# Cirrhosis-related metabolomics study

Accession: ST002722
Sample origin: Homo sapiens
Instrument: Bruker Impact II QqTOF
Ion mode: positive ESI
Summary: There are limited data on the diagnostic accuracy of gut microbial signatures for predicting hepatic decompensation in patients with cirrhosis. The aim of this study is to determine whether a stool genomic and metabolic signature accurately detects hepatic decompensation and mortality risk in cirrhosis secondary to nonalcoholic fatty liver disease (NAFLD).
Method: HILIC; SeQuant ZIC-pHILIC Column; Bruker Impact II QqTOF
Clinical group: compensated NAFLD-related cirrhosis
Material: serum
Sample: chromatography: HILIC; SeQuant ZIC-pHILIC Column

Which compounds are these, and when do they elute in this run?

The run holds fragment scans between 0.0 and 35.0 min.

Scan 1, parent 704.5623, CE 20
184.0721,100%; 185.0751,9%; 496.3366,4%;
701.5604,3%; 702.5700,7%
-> Ion C39H79NO7P+, likely [M+H]+ of C39H78NO7P; structure open. Likely class: Glycerophospholipids. Observed at 6.9 min.
Assigned peaks: 184.0721 C5H15NO4P+

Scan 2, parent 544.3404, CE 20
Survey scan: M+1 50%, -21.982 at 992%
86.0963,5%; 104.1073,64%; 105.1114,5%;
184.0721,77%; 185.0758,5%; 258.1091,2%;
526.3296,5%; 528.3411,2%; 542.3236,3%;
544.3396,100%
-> [M+H]+ of LPC 20:4, C28H50NO7P. Observed at 4.4 min.
Assigned peaks: 86.0963 C5H12N+; 104.1073 C5H14NO+; 184.0721 C5H15NO4P+; 526.3296 C28H49NO6P+ loss of H2O; 544.3396 C28H51NO7P+ precursor

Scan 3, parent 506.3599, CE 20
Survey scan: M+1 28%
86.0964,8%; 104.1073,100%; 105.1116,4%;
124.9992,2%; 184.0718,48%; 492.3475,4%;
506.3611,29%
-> [M+H]+ of LPC O-18:2, C26H52NO6P. Observed at 4.4 min.
Assigned peaks: 86.0964 C5H12N+; 104.1073 C5H14NO+; 184.0718 C5H15NO4P+; 492.3475 C25H51NO6P+ loss of CH2; 506.3611 C26H53NO6P+ precursor

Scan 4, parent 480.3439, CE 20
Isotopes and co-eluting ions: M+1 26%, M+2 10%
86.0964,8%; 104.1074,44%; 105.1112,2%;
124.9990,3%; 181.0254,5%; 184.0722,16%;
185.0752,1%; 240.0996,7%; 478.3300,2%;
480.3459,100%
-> Ion C24H51NO6P+, likely [M+H]+ of C24H50NO6P; structure open. Likely class: Glycerophospholipids. Observed at 4.4 min.
Assigned peaks: 86.0964 C5H12N+; 104.1074 C5H14NO+; 124.9990 C2H6O4P+; 181.0254 C5H10O5P+; 184.0722 C5H15NO4P+; 480.3459 C24H51NO6P+ precursor

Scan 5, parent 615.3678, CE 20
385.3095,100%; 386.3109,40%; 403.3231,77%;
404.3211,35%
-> Ion C32H55O11+, likely [M+H]+ of C32H54O11; structure open. Observed at 6.0 min.
Assigned peaks: 385.3095 C26H41O2+; 403.3231 C26H43O3+

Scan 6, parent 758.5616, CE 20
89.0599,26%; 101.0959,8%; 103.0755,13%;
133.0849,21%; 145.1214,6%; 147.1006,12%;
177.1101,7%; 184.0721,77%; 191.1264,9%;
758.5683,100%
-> Ion C42H81NO8P+, likely [M+H]+ of C42H80NO8P; structure open. Likely class: Glycerophospholipids. Observed at 4.3 min.
Assigned peaks: 101.0959 C6H13O+; 103.0755 C5H11O2+; 145.1214 C8H17O2+; 147.1006 C7H15O3+; 184.0721 C5H15NO4P+; 191.1264 C9H19O4+; 758.5683 C42H81NO8P+ precursor

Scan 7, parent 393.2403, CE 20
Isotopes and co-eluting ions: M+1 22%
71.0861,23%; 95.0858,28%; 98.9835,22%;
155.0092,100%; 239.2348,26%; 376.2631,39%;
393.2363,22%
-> Composition C19H38O6P+; not identified further. Observed at 3.9 min.
Assigned peaks: 71.0861 C5H11+; 95.0858 C7H11+; 98.9835 H4O4P+; 155.0092 C3H8O5P+; 239.2348 C16H31O+; 393.2363 C19H38O6P+ precursor
Structure candidates for C19H37O6P [M+H]+, most likely first: CPA(16:0/0:0), CCCCCCCCCCCCCCCC(=O)OCC1COP(=O)(O)O1, p=33%; none of these, p=67%

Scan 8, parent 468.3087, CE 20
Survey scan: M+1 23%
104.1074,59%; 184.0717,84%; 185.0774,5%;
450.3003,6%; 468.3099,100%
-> Composition C22H47NO7P+; not identified further. Observed at 4.5 min.
Assigned peaks: 104.1074 C5H14NO+; 184.0717 C5H15NO4P+; 450.3003 C22H45NO6P+ loss of H2O; 468.3099 C22H47NO7P+ precursor

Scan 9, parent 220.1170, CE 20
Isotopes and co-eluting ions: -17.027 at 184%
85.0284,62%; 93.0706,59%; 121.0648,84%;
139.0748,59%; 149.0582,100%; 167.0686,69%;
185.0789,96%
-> Ion C9H18NO5+, likely [M+NH4]+ of C9H14O5; structure open. Observed at 4.7 min.
Assigned peaks: 85.0284 C4H5O2+; 93.0706 C7H9+; 121.0648 C8H9O+ loss of CH9NO4; 139.0748 C8H11O2+ loss of CH7NO3; 149.0582 C9H9O2+ loss of H9NO3; 167.0686 C9H11O3+ loss of 2 H2O + NH3; 185.0789 C9H13O4+ loss of H2O + NH3

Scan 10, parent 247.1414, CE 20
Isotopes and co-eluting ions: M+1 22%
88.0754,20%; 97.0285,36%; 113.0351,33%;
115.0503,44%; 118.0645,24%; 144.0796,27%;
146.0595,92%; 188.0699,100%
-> Composition C14H19N2O2+; not identified further. Observed at 7.1 min.
Assigned peaks: 88.0754 C4H10NO+; 97.0285 C5H5O2+; 113.0351 C4H5N2O2+; 115.0503 C4H7N2O2+; 118.0645 C8H8N+; 144.0796 C10H10N+; 146.0595 C9H8NO+; 188.0699 C11H10NO2+ loss of C3H9N

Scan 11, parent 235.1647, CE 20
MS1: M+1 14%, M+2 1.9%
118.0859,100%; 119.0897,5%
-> Composition C10H23N2O4+; not identified further. Likely class: Carboxylic acids and derivatives. Observed at 8.1 min.
Assigned peaks: 118.0859 C5H12NO2+

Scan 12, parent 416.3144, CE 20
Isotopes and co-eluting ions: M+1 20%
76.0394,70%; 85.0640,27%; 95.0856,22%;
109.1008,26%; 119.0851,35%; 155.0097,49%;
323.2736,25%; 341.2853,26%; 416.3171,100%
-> Ion C26H42NO3+, likely [M+H]+ of C26H41NO3; structure open. Observed at 4.0 min.
Assigned peaks: 76.0394 C2H6NO2+; 85.0640 C5H9O+; 95.0856 C7H11+; 109.1008 C8H13+; 119.0851 C9H11+; 323.2736 C24H35+ loss of C2H7NO3; 341.2853 C24H37O+ loss of C2H5NO2; 416.3171 C26H42NO3+ precursor

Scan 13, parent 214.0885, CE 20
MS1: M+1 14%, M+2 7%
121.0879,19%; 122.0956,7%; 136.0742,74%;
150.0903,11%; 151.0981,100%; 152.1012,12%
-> Ion C10H16NO2S+, likely [M+H]+ of C10H15NO2S; structure open. Observed at 5.5 min.
Assigned peaks: 122.0956 C8H12N+ loss of C2H4O2S; 136.0742 C8H10NO+ loss of C2H6OS; 150.0903 C9H12NO+ loss of CH4OS
Structure candidates for C10H15NO2S [M+H]+, most likely first: 4-methoxy-3,5-dimethyl-2-(methylsulfinylmethyl)pyridine, COc1c(C)cnc(CS(C)=O)c1C, p=45%; none of these, p=55%

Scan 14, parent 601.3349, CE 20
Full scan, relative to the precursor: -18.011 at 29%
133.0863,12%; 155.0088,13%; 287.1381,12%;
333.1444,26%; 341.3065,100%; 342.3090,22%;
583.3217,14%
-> [M+H]+ of LPI 18:0, C27H53O12P. Observed at 3.8 min.
Assigned peaks: 133.0863 C6H13O3+; 155.0088 C3H8O5P+; 287.1381 C14H24O4P+; 341.3065 C21H41O3+; 583.3217 C27H52O11P+ loss of H2O

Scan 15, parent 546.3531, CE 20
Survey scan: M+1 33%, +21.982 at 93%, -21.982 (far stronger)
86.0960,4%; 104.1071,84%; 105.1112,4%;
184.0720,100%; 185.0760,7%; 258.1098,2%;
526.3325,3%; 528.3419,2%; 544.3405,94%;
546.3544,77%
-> Composition C26H54NNaO7P+; not identified further. This ion alone may not settle the call. Observed at 4.4 min.
Assigned peaks: 86.0960 C5H12N+; 104.1071 C5H14NO+; 546.3544 C26H54NNaO7P+ precursor

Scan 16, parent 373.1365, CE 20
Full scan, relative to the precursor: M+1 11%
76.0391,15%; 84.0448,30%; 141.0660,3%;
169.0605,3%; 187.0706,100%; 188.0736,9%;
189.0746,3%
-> Composition C14H21N4O8+; not identified further. This ion alone may not settle the call. Observed at 8.0 min.
Assigned peaks: 76.0391 C2H6NO2+; 84.0448 C4H6NO+; 187.0706 C7H11N2O4+

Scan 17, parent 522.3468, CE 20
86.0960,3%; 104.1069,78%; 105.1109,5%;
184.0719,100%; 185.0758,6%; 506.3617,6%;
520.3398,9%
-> Composition C26H53NO7P+; not identified further. Observed at 6.9 min.
Assigned peaks: 104.1069 C5H14NO+; 184.0719 C5H15NO4P+

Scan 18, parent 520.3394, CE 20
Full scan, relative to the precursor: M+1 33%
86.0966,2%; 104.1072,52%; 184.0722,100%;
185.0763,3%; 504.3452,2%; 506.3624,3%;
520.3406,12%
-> Ion C26H51NO7P+, likely [M+H]+ of C26H50NO7P; structure open. Likely class: Glycerophospholipids. Observed at 4.4 min.
Assigned peaks: 104.1072 C5H14NO+; 184.0722 C5H15NO4P+; 520.3406 C26H51NO7P+ precursor

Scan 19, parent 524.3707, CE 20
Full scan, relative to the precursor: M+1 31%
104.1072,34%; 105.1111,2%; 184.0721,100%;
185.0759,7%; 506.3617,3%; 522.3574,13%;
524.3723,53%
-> Composition C26H55NO7P+; not identified further. Observed at 4.3 min.
Assigned peaks: 104.1072 C5H14NO+; 184.0721 C5H15NO4P+; 524.3723 C26H55NO7P+ precursor

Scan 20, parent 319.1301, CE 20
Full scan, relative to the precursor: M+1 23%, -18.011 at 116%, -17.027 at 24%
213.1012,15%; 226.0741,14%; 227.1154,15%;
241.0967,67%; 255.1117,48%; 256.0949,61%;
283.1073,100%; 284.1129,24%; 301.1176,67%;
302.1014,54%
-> Ion C16H19N2O5+, likely [M+H]+ of C16H18N2O5; structure open. Observed at 5.5 min.
Assigned peaks: 213.1012 C13H13N2O+; 227.1154 C14H15N2O+ loss of C2H4O4; 241.0967 C14H13N2O2+ loss of C2H6O3; 255.1117 C15H15N2O2+ loss of CH2O2 + H2O; 256.0949 C15H14NO3+ loss of CH5NO2; 283.1073 C16H15N2O3+ loss of 2 H2O; 301.1176 C16H17N2O4+ loss of H2O; 302.1014 C16H16NO5+ loss of NH3
Structure candidates for C16H18N2O5 [M+H]+, most likely first: C=CC1=C(C)C(=O)NC1(O)C=C1NC(=O)C(CCC(=O)O)=C1C, p=19%; C=CC1=C(C)C(=O)NC1=CC1(O)NC(=O)C(CCC(=O)O)=C1C, p=8%; C=CC1=C(C)C(O)(C=C2NC(=O)C(CCC(=O)O)=C2C)NC1=O, p=6%; none of these, p=67%

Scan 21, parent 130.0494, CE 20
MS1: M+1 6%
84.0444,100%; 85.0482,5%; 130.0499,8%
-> Composition C5H8NO3+; not identified further. May be an in-source fragment. Observed at 7.6 min.
Assigned peaks: 84.0444 C4H6NO+ loss of CH2O2; 130.0499 C5H8NO3+ precursor

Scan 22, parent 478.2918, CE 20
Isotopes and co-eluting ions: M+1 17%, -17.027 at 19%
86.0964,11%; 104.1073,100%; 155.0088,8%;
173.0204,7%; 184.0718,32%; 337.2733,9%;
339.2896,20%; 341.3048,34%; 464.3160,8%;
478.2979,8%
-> Composition C23H45NO7P+; not identified further. Observed at 5.7 min.
Assigned peaks: 86.0964 C5H12N+; 104.1073 C5H14NO+; 155.0088 C3H8O5P+; 173.0204 C3H10O6P+; 184.0718 C5H15NO4P+; 337.2733 C21H37O3+; 339.2896 C21H39O3+; 341.3048 C21H41O3+

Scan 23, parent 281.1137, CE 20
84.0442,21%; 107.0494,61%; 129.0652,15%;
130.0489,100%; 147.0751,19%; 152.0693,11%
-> Ion C13H17N2O5+, likely [M+H]+ of C13H16N2O5; structure open. Observed at 7.2 min.
Assigned peaks: 84.0442 C4H6NO+; 107.0494 C7H7O+; 129.0652 C5H9N2O2+; 130.0489 C5H8NO3+; 147.0751 C5H11N2O3+; 152.0693 C8H10NO2+
Structure candidates for C13H16N2O5 [M+H]+, most likely first: NC(=O)CCC(NC(=O)Cc1ccc(O)cc1)C(=O)O (in silico), p=21%; 3-hydroxyphenylacetoylglutamine, NC(=O)CCC(NC(=O)Cc1cccc(O)c1)C(=O)O, p=8%; none of these, p=71%

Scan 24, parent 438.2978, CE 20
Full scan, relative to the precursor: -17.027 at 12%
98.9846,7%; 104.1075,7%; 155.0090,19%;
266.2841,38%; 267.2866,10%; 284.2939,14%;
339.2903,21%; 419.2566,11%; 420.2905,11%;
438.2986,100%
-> Ion C21H45NO6P+, likely [M+H]+ of C21H44NO6P; structure open. Observed at 5.7 min.
Assigned peaks: 98.9846 H4O4P+; 104.1075 C5H14NO+; 155.0090 C3H8O5P+; 266.2841 C18H36N+; 284.2939 C18H38NO+; 339.2903 C21H39O3+ loss of H6NO3P; 420.2905 C21H43NO5P+ loss of H2O; 438.2986 C21H45NO6P+ precursor

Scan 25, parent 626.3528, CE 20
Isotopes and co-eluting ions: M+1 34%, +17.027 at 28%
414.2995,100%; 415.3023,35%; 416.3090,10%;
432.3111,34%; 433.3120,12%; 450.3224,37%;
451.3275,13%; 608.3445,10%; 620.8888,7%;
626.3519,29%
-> Ion C32H52NO11+, likely [M+H]+ of C32H51NO11; structure open. Observed at 6.8 min.
Assigned peaks: 414.2995 C26H40NO3+; 432.3111 C26H42NO4+; 450.3224 C26H44NO5+; 608.3445 C32H50NO10+ loss of H2O; 626.3519 C32H52NO11+ precursor
Structure candidates for C32H51NO11 [M+H]+, most likely first: CC(CCC(=O)NCC(=O)O)C1CCC2C3CCC4CC(OC5OC(C(=O)O)C(O)C(O)C5O)CCC4(C)C3CC(O)C12C (in silico), p=17%; Glycochenodeoxycholic acid 3-glucuronide, CC(CCC(=O)NCC(=O)O)C1CCC2C3C(O)CC4CC(OC5OC(C(=O)O)C(O)C(O)C5O)CCC4(C)C3CCC12C, p=15%; none of these, p=68%

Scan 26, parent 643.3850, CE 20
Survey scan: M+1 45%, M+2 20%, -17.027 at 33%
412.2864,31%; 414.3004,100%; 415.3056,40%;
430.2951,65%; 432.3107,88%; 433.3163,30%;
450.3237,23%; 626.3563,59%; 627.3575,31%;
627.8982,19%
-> Ion C32H55N2O11+, likely [M+NH4]+ of C32H51NO11; structure open. Likely class: Steroids and steroid derivatives. Observed at 7.0 min.
Assigned peaks: 412.2864 C19H42NO8+; 414.3004 C26H40NO3+; 430.2951 C26H40NO4+; 432.3107 C26H42NO4+; 450.3237 C26H44NO5+; 626.3563 C32H52NO11+ loss of NH3
Structure candidates for C32H51NO11 [M+NH4]+, most likely first: Glycochenodeoxycholic acid 3-glucuronide, CC(CCC(=O)NCC(=O)O)C1CCC2C3C(O)CC4CC(OC5OC(C(=O)O)C(O)C(O)C5O)CCC4(C)C3CCC12C, p=50%; CC(CCC(=O)NCC(=O)O)C1CCC2C3CCC4CC(OC5OC(C(=O)O)C(O)C(O)C5O)CCC4(C)C3CC(O)C12C (in silico), p=3%; none of these, p=47%

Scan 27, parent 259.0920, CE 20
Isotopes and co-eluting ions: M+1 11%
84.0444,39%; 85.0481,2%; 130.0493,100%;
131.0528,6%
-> Composition C10H15N2O6+; not identified further. Observed at 7.7 min.
Assigned peaks: 84.0444 C4H6NO+; 130.0493 C5H8NO3+

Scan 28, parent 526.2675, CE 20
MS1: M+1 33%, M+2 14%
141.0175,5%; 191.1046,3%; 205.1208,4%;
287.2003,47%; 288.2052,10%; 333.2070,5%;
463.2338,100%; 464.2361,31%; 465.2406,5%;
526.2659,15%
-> Ion C26H40NO10+, likely [M+NH4]+ of C26H36O10; structure open. Observed at 4.2 min.
Assigned peaks: 141.0175 C6H5O4+; 205.1208 C13H17O2+; 287.2003 C19H27O2+; 333.2070 C20H29O4+; 463.2338 C25H35O8+ loss of CH5NO2; 526.2659 C26H40NO10+ precursor

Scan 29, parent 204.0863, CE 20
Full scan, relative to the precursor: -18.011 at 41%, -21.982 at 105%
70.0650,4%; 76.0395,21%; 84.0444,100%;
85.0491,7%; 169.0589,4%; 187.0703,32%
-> Composition C8H14NO5+; not identified further. This ion alone may not settle the call. Observed at 8.1 min.
Assigned peaks: 70.0650 C4H8N+; 76.0395 C2H6NO2+; 84.0444 C4H6NO+

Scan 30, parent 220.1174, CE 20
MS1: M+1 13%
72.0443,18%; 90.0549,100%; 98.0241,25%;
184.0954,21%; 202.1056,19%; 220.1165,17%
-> pantothenic acid, CC(C)(CO)C(O)C(=O)NCCC(=O)O; C9H17NO5, [M+H]+. No standard was run. Likely class: Organooxygen compounds. Observed at 6.0 min.
Assigned peaks: 72.0443 C3H6NO+; 90.0549 C3H8NO2+; 98.0241 C4H4NO2+; 184.0954 C9H14NO3+ loss of 2 H2O; 202.1056 C9H16NO4+ loss of H2O; 220.1165 C9H18NO5+ precursor
Structure candidates for C9H17NO5 [M+H]+, most likely first: pantothenic acid, CC(C)(CO)C(O)C(=O)NCCC(=O)O, p=100%; none of these, p=0%

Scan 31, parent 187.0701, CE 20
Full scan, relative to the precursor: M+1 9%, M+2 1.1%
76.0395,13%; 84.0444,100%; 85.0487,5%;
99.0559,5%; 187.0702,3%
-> Composition C7H11N2O4+; not identified further. Observed at 8.1 min.
Assigned peaks: 76.0395 C2H6NO2+; 84.0444 C4H6NO+; 99.0559 C4H7N2O+ loss of C3H4O3; 187.0702 C7H11N2O4+ precursor
Structure candidates for C7H10N2O4 [M+H]+, most likely first: NCC(=O)N1C(=O)CCC1C(=O)O (in silico), p=14%; Pyroglutamylglycine, O=C(O)CNC(=O)C1CCC(O)=N1, p=5%; none of these, p=81%
